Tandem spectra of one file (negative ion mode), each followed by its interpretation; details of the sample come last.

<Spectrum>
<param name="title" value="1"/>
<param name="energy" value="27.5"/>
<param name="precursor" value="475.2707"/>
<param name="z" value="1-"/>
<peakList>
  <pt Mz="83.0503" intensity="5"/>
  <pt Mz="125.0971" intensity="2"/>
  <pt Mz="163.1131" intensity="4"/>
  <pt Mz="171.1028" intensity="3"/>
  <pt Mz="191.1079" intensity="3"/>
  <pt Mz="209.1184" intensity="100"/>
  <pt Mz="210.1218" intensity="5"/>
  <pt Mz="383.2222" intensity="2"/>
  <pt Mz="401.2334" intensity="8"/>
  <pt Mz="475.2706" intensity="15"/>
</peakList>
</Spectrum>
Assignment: Ion C27H39O7-, likely [M-H]- of C27H40O7; structure open. Confidence 0.86.

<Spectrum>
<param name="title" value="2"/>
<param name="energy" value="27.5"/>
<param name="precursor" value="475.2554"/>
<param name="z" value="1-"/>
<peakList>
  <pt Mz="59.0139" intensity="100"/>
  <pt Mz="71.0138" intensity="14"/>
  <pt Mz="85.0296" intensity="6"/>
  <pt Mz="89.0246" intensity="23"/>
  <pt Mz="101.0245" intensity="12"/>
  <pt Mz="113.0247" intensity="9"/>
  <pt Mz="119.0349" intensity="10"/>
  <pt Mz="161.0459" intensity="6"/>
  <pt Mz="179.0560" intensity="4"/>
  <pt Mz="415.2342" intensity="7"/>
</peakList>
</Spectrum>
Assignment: The ion is C23H39O10-. Confidence 0.99.

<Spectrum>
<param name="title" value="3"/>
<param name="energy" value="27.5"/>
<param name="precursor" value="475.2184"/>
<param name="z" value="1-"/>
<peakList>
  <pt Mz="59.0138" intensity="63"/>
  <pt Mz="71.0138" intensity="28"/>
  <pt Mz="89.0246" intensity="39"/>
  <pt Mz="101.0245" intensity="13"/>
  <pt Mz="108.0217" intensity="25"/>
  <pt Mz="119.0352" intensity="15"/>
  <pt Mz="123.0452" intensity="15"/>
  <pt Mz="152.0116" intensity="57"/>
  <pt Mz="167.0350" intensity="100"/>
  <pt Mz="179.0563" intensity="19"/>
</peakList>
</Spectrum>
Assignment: Best ion formula, uncertain: C22H35O11-. Confidence 0.88.

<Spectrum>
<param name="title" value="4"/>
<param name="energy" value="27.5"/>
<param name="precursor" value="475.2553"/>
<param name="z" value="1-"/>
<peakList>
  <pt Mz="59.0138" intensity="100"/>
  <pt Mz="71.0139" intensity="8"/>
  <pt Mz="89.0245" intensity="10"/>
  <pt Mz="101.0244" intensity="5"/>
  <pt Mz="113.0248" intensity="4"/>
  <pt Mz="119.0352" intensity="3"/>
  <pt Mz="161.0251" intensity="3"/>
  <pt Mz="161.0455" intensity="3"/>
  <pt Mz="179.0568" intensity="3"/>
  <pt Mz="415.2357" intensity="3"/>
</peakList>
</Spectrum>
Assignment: The ion is C23H39O10-. Confidence 0.99.

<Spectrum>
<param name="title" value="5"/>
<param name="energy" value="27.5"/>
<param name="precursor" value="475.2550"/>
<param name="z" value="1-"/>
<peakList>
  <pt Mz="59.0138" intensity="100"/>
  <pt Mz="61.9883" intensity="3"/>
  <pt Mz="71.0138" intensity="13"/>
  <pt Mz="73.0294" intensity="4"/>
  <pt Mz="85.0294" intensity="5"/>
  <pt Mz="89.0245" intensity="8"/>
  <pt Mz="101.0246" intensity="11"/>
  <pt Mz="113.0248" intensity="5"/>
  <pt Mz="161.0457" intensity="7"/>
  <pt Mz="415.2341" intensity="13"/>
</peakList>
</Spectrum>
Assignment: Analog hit: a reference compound | CC(O)C=CC1C(C)C(OC2OC(CO)C(O)C(O)C2O)C(O)CC1(C)C | [M+CH3COO]- | delta +26.0157 | +C2H2. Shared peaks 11, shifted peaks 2. Likely C21H36O8, observed as [M+CH3COO]-. Likely change: C2H2 more (two carbons and a double bond). Treat the relationship as a lead only.

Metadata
Organism listed for the study: Schisandra chinensis
Instrument: Q Exactive
Study: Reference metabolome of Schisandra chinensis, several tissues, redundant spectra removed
